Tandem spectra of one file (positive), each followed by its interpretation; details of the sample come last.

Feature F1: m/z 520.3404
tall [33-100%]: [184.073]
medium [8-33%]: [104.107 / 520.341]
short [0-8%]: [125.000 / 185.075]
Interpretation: [M+H]+ of LPC 18:2, C26H50NO7P (rule-based lipid annotation). RT 6.8 min.
Annotated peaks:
- 104.107 C5H14NO+
- 125.000 C2H6O4P+
- 184.073 C5H15NO4P+
- 520.341 C26H51NO7P+ (precursor)

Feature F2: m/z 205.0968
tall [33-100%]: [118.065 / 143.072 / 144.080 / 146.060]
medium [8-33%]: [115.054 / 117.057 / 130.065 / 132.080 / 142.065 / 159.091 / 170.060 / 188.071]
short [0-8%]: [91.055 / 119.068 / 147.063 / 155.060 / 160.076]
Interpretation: Tryptophan, C11H12N2O2, [M+H]+, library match (level 2). SMILES NC(Cc1c[nH]c2ccccc12)C(=O)O No standard was run, so an isomer is possible. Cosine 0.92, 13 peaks. RT 1.0 min.
Annotated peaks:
- 91.055 C7H7+ loss of C4H6N2O2
- 115.054 C9H7+ loss of C2H6N2O2
- 118.065 C8H8N+ (piece *c1c[nH]c2ccccc12)
- 130.065 C9H8N+ indolylmethyl (quinolinium)
- 132.080 C9H10N+ (piece *Cc1c[nH]c2ccccc12)
- 142.065 C10H8N+ loss of CH5NO2
- 144.080 C10H10N+ loss of CH3NO2
- 146.060 C9H8NO+ loss of C2H5NO
- 159.091 C10H11N2+ tryptophan immonium
- 170.060 C11H8NO+ loss of H2O + NH3
- 188.071 C11H10NO2+ loss of NH3

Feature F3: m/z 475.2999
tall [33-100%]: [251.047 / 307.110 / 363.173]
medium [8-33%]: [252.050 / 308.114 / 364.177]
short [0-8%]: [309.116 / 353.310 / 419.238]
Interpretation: C28H44O4P+; most likely C28H43O4P as [M+H]+. No structure assigned. Likely class: Organic phosphoric acids and derivatives. RT 8.4 min.
Annotated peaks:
- 307.110 C16H20O4P+ loss of C12H24
- 363.173 C20H28O4P+ loss of C8H16
Chance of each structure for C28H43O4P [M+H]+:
- bis(2,4-ditert-butylphenyl) hydrogen phosphate, CC(C)(C)c1ccc(OP(=O)(O)Oc2ccc(C(C)(C)C)cc2C(C)(C)C)c(C(C)(C)C)c1: 0.30
- bis(2,6-ditert-butylphenyl) hydrogen phosphate, CC(C)(C)c1cccc(C(C)(C)C)c1OP(=O)(O)Oc1c(C(C)(C)C)cccc1C(C)(C)C: 0.07
- CC(C)(C)CC(C)(C)c1ccc(OP(=O)(O)Oc2ccc(C(C)(C)CC(C)(C)C)cc2)cc1: 0.04
- bis(3,5-ditert-butylphenyl) hydrogen phosphate, CC(C)(C)c1cc(OP(=O)(O)Oc2cc(C(C)(C)C)cc(C(C)(C)C)c2)cc(C(C)(C)C)c1: 0.03
- none of these: 0.56

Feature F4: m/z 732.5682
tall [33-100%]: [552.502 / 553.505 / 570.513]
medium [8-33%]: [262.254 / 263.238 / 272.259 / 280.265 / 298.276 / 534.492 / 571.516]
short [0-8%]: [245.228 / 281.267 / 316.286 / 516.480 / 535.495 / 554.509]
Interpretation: C40H78NO10+; most likely C40H77NO10 as [M+H]+. No structure assigned. Likely class: Sphingolipids. RT 9.6 min.
Annotated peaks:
- 245.228 C18H29+
- 262.254 C18H32N+
- 263.238 C18H31O+
- 272.259 C16H34NO2+
- 280.265 C18H34NO+
- 298.276 C18H36NO2+
- 316.286 C18H38NO3+
- 534.492 C34H64NO3+ loss of C6H14O7
- 552.502 C34H66NO4+ loss of C6H12O6
- 570.513 C34H68NO5+ loss of C6H10O5

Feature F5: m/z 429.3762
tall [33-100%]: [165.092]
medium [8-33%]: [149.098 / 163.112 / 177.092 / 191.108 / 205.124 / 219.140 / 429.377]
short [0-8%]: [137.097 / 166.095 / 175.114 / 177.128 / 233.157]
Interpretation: Composition C29H49O2+; not identified further. Likely class: Prenol lipids. RT 10.6 min.
Annotated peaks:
- 137.097 C9H13O+
- 163.112 C11H15O+
- 165.092 C10H13O2+
- 177.092 C11H13O2+
- 177.128 C12H17O+
- 191.108 C12H15O2+
- 205.124 C13H17O2+
- 219.140 C14H19O2+
- 429.377 C29H49O2+ (precursor)
Chance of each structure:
- Cc1c(C)c2c(c(C)c1O)C=CC(C)(CCCC(C)CCCC(C)CCCC(C)C)O2 as [M+H]+: 0.12
- Tocopherylquinone, CC1=C(C)C(=O)C(CCC(C)(O)CCCC(C)CCCC(C)CCCC(C)C)=C(C)C1=O as [M+H-H2O]+: 0.09
- Cc1c(C)c2c(c(C)c1O)CCC(C)(CCCC(C)CCCC(C)CCCC(C)(C)O)O2 as [M+H-H2O]+: 0.04
- 13-hydroxy-alpha-tocopherol, Cc1c(C)c2c(c(C)c1O)CCC(C)(CCCC(C)CCCC(C)CCCC(C)CO)O2 as [M+H-H2O]+: 0.03
- none of these: 0.72

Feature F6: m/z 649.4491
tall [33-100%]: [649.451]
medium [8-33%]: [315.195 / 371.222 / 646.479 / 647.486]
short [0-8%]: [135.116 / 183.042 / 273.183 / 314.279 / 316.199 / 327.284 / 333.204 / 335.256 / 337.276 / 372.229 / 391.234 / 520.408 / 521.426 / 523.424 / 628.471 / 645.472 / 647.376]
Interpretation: Unassigned. RT 10.1 min.

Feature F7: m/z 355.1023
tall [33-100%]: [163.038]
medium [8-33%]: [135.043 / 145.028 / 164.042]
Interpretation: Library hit: Chlorogenic Acid; C16H18O9; [M+H]+; c1(O)ccc(C=CC(=O)OC2CC(O)(C(=O)O)CC(O)C2O)cc1O. The isomer Cryptochlorogenic acid (O=C(C=Cc1ccc(O)c(O)c1)OC1C(O)CC(O)(C(=O)O)CC1O) fits about as well. Compound class: Organooxygen compounds. RT 1.0 min.
Annotated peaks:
- 135.043 C8H7O2+
- 145.028 C9H5O2+
- 163.038 C9H7O3+ loss of C7H12O6

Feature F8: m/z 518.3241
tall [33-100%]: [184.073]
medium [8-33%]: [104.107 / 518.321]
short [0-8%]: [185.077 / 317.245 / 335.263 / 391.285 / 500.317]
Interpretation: lysophosphatidylcholine; LPC 18:3; C26H48NO7P; [M+H]+. The chain is known only by its carbons and double bonds. RT 6.5 min.
Annotated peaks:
- 104.107 C5H14NO+
- 184.073 C5H15NO4P+
- 317.245 C21H33O2+
- 391.285 C24H39O4+ loss of C2H10NO3P
- 500.317 C26H47NO6P+ loss of H2O
- 518.321 C26H49NO7P+ (precursor)

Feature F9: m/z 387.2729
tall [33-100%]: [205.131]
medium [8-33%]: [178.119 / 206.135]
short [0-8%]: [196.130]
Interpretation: Composition C20H36N4NaO2+; not identified further. RT 4.1 min.
Annotated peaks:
- 178.119 C9H17NNaO+
- 196.130 C9H19NNaO2+ loss of C11H17N3
- 205.131 C10H18N2NaO+ loss of C10H18N2O

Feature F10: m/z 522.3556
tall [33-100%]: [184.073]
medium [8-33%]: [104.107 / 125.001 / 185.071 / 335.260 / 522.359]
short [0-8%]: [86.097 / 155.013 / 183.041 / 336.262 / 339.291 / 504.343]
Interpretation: [M+H]+ of LPC 18:1, C26H52NO7P (rule-based lipid annotation). Double-bond position and branching are not determined. RT 7.2 min.
Annotated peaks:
- 86.097 C5H12N+
- 104.107 C5H14NO+
- 125.001 C2H6O4P+
- 183.041 C5H12O5P+
- 184.073 C5H15NO4P+
- 339.291 C21H39O3+ loss of C5H14NO4P
- 504.343 C26H51NO6P+ loss of H2O
- 522.359 C26H53NO7P+ (precursor)

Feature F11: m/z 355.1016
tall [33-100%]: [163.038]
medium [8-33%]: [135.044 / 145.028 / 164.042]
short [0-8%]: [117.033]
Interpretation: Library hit: Chlorogenic Acid; C16H18O9; [M+H]+; O=C(C=Cc1ccc(O)c(O)c1)OC1CC(O)(C(=O)O)CC(O)C1O. The spectrum does not separate it from Cryptochlorogenic acid (O=C(C=Cc1ccc(O)c(O)c1)OC1C(O)CC(O)(C(=O)O)CC1O). Class: Organic oxygen compounds / Organooxygen compounds. RT 2.2 min.
Annotated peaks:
- 117.033 C8H5O+
- 135.044 C8H7O2+
- 145.028 C9H5O2+
- 163.038 C9H7O3+ loss of C7H12O6

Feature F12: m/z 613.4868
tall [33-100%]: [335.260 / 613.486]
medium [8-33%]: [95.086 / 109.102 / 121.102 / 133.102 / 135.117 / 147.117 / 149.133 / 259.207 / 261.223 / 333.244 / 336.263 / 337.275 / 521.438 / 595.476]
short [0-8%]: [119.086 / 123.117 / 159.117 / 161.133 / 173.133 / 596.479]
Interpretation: C39H65O5+; most likely C39H64O5 as [M+H]+. No structure assigned. Likely class: Glycerolipids. RT 10.2 min.
Annotated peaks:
- 95.086 C7H11+
- 109.102 C8H13+
- 119.086 C9H11+
- 121.102 C9H13+
- 123.117 C9H15+
- 133.102 C10H13+
- 135.117 C10H15+
- 147.117 C11H15+
- 149.133 C11H17+
- 159.117 C12H15+
- 161.133 C12H17+
- 173.133 C13H17+
- 259.207 C18H27O+
- 261.223 C18H29O+
- 333.244 C21H33O3+
- 335.260 C21H35O3+
- 337.275 C21H37O3+
- 521.438 C36H57O2+ loss of C3H8O3
- 595.476 C39H63O4+ loss of H2O
- 613.486 C39H65O5+ (precursor)

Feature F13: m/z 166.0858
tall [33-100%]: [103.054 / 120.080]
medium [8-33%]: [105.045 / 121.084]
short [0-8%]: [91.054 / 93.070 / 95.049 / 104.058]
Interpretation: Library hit: Phenylalanine; C9H11NO2; [M+H]+; NC(Cc1ccccc1)C(=O)O. Class: Organic acids and derivatives > Carboxylic acids and derivatives. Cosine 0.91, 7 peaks. RT 0.5 min.
Annotated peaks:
- 91.054 C7H7+ benzyl/tropylium
- 93.070 C7H9+ (piece *Cc1ccccc1)
- 95.049 C6H7O+ loss of C3H5NO
- 103.054 C8H7+ loss of CH5NO2
- 120.080 C8H10N+ phenylalanine immonium

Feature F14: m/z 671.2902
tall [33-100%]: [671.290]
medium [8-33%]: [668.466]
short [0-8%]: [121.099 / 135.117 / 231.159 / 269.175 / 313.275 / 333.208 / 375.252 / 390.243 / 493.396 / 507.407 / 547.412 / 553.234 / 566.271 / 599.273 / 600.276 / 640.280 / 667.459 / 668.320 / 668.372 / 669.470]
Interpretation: Not annotated. RT 9.3 min.

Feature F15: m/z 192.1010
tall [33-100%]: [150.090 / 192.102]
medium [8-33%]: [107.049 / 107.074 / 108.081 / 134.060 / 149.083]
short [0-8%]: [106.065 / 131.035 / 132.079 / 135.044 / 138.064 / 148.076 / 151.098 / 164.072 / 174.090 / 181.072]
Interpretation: Composition C11H14NO2+; not identified further. Likely class: Pyridines and derivatives. RT 2.8 min.
Annotated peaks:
- 106.065 C7H8N+ loss of C4H6O2
- 107.049 C7H7O+ loss of C4H7NO
- 108.081 C7H10N+ loss of C4H4O2
- 134.060 C8H8NO+ loss of C3H6O
- 135.044 C8H7O2+ loss of C3H7N
- 148.076 C9H10NO+ loss of C2H4O
- 150.090 C9H12NO+ loss of C2H2O
- 164.072 C9H10NO2+ loss of C2H4
- 174.090 C11H12NO+ loss of H2O
- 192.102 C11H14NO2+ (precursor)

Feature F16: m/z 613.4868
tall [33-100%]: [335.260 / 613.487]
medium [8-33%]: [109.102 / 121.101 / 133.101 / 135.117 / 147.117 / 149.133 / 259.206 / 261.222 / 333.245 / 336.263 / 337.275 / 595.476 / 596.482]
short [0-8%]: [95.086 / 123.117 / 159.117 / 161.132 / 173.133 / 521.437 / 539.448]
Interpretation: C39H65O5+; most likely C39H64O5 as [M+H]+. No structure assigned. RT 9.6 min.
Annotated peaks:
- 95.086 C7H11+
- 109.102 C8H13+
- 121.101 C9H13+
- 123.117 C9H15+
- 133.101 C10H13+
- 135.117 C10H15+
- 147.117 C11H15+
- 149.133 C11H17+
- 159.117 C12H15+
- 161.132 C12H17+
- 173.133 C13H17+
- 259.206 C18H27O+
- 261.222 C18H29O+
- 333.245 C21H33O3+
- 335.260 C21H35O3+
- 337.275 C21H37O3+
- 521.437 C36H57O2+ loss of C3H8O3
- 539.448 C36H59O3+ loss of C3H6O2
- 595.476 C39H63O4+ loss of H2O
- 613.487 C39H65O5+ (precursor)

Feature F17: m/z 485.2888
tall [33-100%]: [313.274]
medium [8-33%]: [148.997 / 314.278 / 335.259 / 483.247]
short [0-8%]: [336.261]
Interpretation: Tentative: LPG 16:0 (C22H45O9P, [M+H]+). Class: lysophosphatidylglycerol. RT 7.0 min.
Annotated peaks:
- 313.274 C19H37O3+ loss of C3H9O6P

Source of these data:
Source given for the study: food metagenome
Instrument: maXis
Material: Garden Broccoli from heirloom seeds
Extract: ethanol
Food type: Broccoli_raw
Method: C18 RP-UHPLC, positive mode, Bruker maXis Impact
Setting: food
Data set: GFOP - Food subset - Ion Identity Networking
